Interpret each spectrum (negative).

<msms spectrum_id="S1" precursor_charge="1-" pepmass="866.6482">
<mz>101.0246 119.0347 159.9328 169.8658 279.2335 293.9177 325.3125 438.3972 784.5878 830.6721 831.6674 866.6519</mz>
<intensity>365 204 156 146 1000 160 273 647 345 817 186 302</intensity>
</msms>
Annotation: [M+Cl]- of HexCer 41:0;O4, C47H93NO10. RT = 17.0 min CE 30.
Fragment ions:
  m/z 101.0246 C4H5O3-
  m/z 119.0347 C4H7O4-
  m/z 279.2335 C18H31O2-
  m/z 784.5878 C45H83ClNO7- (loss of C2H10O3)
  m/z 830.6721 C47H92NO10- (loss of HCl)
  m/z 866.6519 precursor

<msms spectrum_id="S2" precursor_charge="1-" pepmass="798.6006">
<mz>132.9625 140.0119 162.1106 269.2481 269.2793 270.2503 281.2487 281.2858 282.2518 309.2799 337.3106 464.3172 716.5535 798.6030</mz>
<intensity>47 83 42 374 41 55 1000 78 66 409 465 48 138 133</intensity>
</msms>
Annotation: Fragments are those of a phosphatidylethanolamine. Mass fits PE 40:2, C45H86NO8P, as [M-H]-. RT = 17.1 min CE 30.
Fragment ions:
  m/z 140.0119 C2H7NO4P-
  m/z 269.2481 C17H33O2-
  m/z 281.2487 C18H33O2-
  m/z 281.2858 C19H37O-
  m/z 309.2799 C20H37O2-
  m/z 337.3106 C22H41O2-
  m/z 716.5535 C44H77O5P-•
  m/z 798.6030 precursor

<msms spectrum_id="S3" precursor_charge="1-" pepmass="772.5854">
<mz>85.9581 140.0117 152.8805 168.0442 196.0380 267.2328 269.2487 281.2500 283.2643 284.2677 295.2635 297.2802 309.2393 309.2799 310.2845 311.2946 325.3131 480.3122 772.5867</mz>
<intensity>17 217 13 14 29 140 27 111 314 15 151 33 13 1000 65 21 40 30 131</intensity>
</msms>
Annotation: PE 18:0_20:1, C43H84NO8P, [M-H]-; phosphatidylethanolamine by its class-specific fragments. Double-bond positions are not determined. RT = 17.1 min CE 30.
Fragment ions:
  m/z 140.0117 C2H7NO4P-
  m/z 267.2328 C17H31O2-
  m/z 283.2643 C18H35O2-
  m/z 295.2635 C19H35O2-
  m/z 309.2799 C20H37O2-
  m/z 772.5867 precursor

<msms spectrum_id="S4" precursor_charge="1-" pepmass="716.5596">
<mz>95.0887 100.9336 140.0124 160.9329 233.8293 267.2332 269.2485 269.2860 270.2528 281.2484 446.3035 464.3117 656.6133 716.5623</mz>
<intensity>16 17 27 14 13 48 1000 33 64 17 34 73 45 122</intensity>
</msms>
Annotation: C40H79NO7P-; most likely C40H80NO7P as [M-H]-. No structure assigned. Likely class: Glycerophospholipids. RT = 17.1 min CE 30.
Fragment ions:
  m/z 267.2332 C17H31O2-
  m/z 269.2485 C17H33O2-
  m/z 716.5623 precursor

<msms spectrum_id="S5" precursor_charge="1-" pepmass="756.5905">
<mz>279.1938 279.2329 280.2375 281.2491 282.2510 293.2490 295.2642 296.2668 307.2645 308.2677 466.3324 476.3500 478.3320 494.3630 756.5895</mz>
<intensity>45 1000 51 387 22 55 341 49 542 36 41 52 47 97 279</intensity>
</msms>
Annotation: C43H83NO7P-; most likely C43H84NO7P as [M-H]-. No structure assigned. Likely class: Glycerophospholipids. RT = 17.1 min CE 30.
Fragment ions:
  m/z 279.2329 C18H31O2-
  m/z 281.2491 C18H33O2-
  m/z 293.2490 C19H33O2-
  m/z 295.2642 C19H35O2-
  m/z 307.2645 C20H35O2-
  m/z 476.3500 C25H51NO5P-
  m/z 494.3630 C25H53NO6P-
  m/z 756.5895 precursor

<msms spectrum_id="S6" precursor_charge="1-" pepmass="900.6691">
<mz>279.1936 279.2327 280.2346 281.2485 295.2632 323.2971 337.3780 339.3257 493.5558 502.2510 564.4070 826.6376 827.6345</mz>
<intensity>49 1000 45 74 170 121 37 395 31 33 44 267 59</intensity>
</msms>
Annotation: [M+CH3COO]- of PC 18:2_22:0, C48H92NO8P (rule-based lipid annotation). RT = 17.2 min CE 30.
Fragment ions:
  m/z 279.2327 C18H31O2-
  m/z 281.2485 C18H33O2-

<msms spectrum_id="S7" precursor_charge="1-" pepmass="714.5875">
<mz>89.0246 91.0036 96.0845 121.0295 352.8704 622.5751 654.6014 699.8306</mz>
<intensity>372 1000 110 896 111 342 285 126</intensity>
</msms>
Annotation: The ion is C41H80NO8-. This ion alone may not settle the call. RT = 17.2 min CE 30.
Fragment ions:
  m/z 89.0246 C3H5O3-
  m/z 91.0036 C2H3O4-
  m/z 121.0295 C7H5O2-

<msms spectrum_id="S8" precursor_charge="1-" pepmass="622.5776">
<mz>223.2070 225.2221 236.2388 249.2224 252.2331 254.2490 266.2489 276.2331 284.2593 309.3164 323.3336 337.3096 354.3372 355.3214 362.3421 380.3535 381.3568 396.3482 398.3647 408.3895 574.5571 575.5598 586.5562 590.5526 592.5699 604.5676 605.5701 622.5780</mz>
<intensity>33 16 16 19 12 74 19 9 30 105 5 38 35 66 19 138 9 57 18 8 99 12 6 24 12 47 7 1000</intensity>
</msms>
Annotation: The ion is C39H76NO4-. RT = 17.3 min CE 30.
Fragment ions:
  m/z 223.2070 C15H27O-
  m/z 225.2221 C15H29O-
  m/z 236.2388 C16H30N-
  m/z 249.2224 C17H29O-
  m/z 252.2331 C16H30NO-
  m/z 254.2490 C16H32NO-
  m/z 266.2489 C17H32NO-
  m/z 276.2331 C18H30NO-
  m/z 284.2593 C17H34NO2-
  m/z 309.3164 C21H41O-
  m/z 354.3372 C22H44NO2-
  m/z 355.3214 C22H43O3-
  m/z 362.3421 C24H44NO-
  m/z 380.3535 C24H46NO2-
  m/z 396.3482 C24H46NO3-
  m/z 398.3647 C24H48NO3-
  m/z 574.5571 C38H72NO2- (loss of CH4O2)
  m/z 586.5562 C39H72NO2- (loss of 2 H2O)
  m/z 590.5526 C38H72NO3- (loss of CH4O)
  m/z 604.5676 C39H74NO3- (loss of H2O)
  m/z 622.5780 precursor

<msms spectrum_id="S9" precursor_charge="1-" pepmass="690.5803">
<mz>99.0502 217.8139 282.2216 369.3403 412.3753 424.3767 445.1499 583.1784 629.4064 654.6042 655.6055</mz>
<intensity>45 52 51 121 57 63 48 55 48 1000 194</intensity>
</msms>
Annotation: [M+Cl]- of Cer 40:0;O4, C40H81NO5. This ion alone may not settle the call. RT = 17.3 min CE 30.
Fragment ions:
  m/z 369.3403 C26H43N-•
  m/z 654.6042 C40H80NO5- (loss of HCl)

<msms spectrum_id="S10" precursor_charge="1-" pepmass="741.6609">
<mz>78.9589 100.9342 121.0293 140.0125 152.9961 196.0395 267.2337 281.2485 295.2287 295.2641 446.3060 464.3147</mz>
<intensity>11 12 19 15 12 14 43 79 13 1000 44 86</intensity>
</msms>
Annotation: Level 4: C45H89O7-. RT = 17.5 min CE 30.
Fragment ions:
  m/z 267.2337 C17H31O2-
  m/z 281.2485 C18H33O2-
  m/z 295.2641 C19H35O2-

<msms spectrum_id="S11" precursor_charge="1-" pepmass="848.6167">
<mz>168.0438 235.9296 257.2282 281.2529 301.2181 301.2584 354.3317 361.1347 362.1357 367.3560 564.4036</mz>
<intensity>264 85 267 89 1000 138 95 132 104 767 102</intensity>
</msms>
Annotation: C49H87NO8P-; most likely C49H88NO8P as [M-H]-. No structure assigned. Likely class: Glycerophospholipids. RT = 17.7 min CE 30.
Fragment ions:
  m/z 168.0438 C4H11NO4P-
  m/z 257.2282 C19H29-
  m/z 301.2181 C20H29O2-
  m/z 564.4036 C29H59NO7P-

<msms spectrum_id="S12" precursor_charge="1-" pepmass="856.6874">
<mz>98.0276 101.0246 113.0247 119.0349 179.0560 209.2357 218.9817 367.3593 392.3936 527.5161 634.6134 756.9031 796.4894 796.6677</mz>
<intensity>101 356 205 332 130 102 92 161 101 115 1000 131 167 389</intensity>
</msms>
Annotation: C49H94NO10-; most likely C47H91NO8 as [M+CH3COO]-. No structure assigned. Likely class: Sphingolipids. RT = 17.7 min CE 30.
Fragment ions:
  m/z 101.0246 C4H5O3-
  m/z 113.0247 C5H5O3-
  m/z 119.0349 C4H7O4-
  m/z 179.0560 C6H11O6-
  m/z 634.6134 C41H80NO3-
  m/z 796.6677 C47H90NO8- (loss of C2H4O2)

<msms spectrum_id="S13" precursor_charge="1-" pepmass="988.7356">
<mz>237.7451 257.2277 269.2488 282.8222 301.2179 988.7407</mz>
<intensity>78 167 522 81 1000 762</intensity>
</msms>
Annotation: C58H103NO9P-; most likely C58H104NO9P as [M-H]-. No structure assigned. Likely class: Glycerophospholipids. RT = 17.7 min CE 30.
Candidates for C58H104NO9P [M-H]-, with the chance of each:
  CCC=CCC=CCC=CCC=CCC=CCCCC(=O)OC(COC(=O)CCCCCCCCCCCCCCCC)COP(=O)(O)OCCNC(=O)CCCCCCCCCCCCCCC (0.09)
  CCC=CCC=CCC=CCC=CCC=CCCCC(=O)OCC(COP(=O)(O)OCCNC(=O)CCCCCCCCCCCCCCC)OC(=O)CCCCCCCCCCCCCCCC (0.05)
  something else (0.86)
Fragment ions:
  m/z 257.2277 C19H29-
  m/z 269.2488 C17H33O2-
  m/z 301.2179 C20H29O2-
  m/z 988.7407 precursor

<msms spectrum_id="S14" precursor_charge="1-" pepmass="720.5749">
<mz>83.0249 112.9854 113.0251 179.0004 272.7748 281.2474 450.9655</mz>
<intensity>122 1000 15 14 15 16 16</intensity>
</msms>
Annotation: The ion is C41H77F3NO5-. Likely class: Sphingolipids. This ion alone may not settle the call. RT = 17.7 min CE 30.
Fragment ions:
  m/z 112.9854 C2F3O2-

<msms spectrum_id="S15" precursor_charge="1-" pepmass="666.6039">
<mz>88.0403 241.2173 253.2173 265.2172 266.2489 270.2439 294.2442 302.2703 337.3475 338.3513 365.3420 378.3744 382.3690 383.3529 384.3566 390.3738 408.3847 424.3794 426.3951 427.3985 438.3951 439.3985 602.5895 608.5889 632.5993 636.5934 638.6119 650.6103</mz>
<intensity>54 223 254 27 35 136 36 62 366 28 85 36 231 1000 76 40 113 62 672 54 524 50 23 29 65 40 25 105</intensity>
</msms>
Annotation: The ion is C41H80NO5-. RT = 17.9 min CE 30.
Fragment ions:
  m/z 88.0403 C3H6NO2-
  m/z 241.2173 C15H29O2-
  m/z 253.2173 C16H29O2-
  m/z 270.2439 C16H32NO2-
  m/z 302.2703 C17H36NO3-
  m/z 337.3475 C23H45O-
  m/z 365.3420 C24H45O2-
  m/z 382.3690 C24H48NO2-
  m/z 383.3529 C24H47O3-
  m/z 390.3738 C26H48NO-
  m/z 408.3847 C26H50NO2-
  m/z 424.3794 C26H50NO3-
  m/z 426.3951 C26H52NO3-
  m/z 438.3951 C27H52NO3-
  m/z 636.5934 C40H78NO4- (loss of CH2O)

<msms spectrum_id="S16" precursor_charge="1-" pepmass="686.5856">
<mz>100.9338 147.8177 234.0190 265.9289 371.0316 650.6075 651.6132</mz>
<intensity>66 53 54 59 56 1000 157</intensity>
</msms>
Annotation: The ion is C41H81ClNO4-. This ion alone may not settle the call. RT = 18.2 min CE 30.
Fragment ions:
  m/z 650.6075 C41H80NO4- (loss of HCl)

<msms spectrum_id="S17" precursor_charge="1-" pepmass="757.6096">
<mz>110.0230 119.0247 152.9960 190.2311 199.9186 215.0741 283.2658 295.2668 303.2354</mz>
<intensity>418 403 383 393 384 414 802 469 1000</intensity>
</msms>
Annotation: No annotation. RT = 18.3 min CE 30.

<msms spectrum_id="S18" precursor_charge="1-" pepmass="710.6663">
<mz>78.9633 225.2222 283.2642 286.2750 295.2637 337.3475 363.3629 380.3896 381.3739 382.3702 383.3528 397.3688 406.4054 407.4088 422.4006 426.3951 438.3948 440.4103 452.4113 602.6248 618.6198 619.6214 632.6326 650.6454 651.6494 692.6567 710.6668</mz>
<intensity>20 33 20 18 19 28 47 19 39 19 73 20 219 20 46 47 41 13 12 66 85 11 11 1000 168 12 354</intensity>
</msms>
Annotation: The ion is C44H88NO5-. Likely class: Sphingolipids. RT = 19.3 min CE 30.
Fragment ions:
  m/z 363.3629 C25H47O-
  m/z 383.3528 C24H47O3-
  m/z 406.4054 C27H52NO-
  m/z 422.4006 C27H52NO2-
  m/z 426.3951 C26H52NO3-
  m/z 438.3948 C27H52NO3-
  m/z 602.6248 C41H80NO-
  m/z 618.6198 C41H80NO2- (loss of C3H8O3)
  m/z 650.6454 C42H84NO3- (loss of C2H4O2)
  m/z 710.6668 precursor

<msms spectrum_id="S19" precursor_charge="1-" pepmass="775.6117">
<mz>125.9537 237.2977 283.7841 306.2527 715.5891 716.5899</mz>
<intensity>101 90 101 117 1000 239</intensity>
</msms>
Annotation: Unknown. RT = 19.6 min CE 30.

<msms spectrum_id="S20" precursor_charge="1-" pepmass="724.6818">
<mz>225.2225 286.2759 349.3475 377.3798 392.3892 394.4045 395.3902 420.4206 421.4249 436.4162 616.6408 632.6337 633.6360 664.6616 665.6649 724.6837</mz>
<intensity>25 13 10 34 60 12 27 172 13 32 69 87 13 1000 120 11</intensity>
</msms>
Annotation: The ion is C45H90NO5-. Likely class: Sphingolipids. RT = 19.8 min CE 30.
Fragment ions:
  m/z 392.3892 C26H50NO-
  m/z 420.4206 C28H54NO-
  m/z 616.6408 C42H82NO-
  m/z 632.6337 C42H82NO2- (loss of C3H8O3)
  m/z 664.6616 C43H86NO3- (loss of C2H4O2)
  m/z 724.6837 precursor

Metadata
Species: Caenorhabditis elegans
Mass spectrometer: Thermo Orbitrap ID-X Tribrid
Preparation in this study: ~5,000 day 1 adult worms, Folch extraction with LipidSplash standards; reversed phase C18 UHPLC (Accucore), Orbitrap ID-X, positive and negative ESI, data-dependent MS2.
Time: day 1 adult
Material: whole worms (day 1 adults)
Genotype: wild type
Medium: NGM plates with OP50, 51 mM NaCl
Method: negative mode lipidomics, C18
Project: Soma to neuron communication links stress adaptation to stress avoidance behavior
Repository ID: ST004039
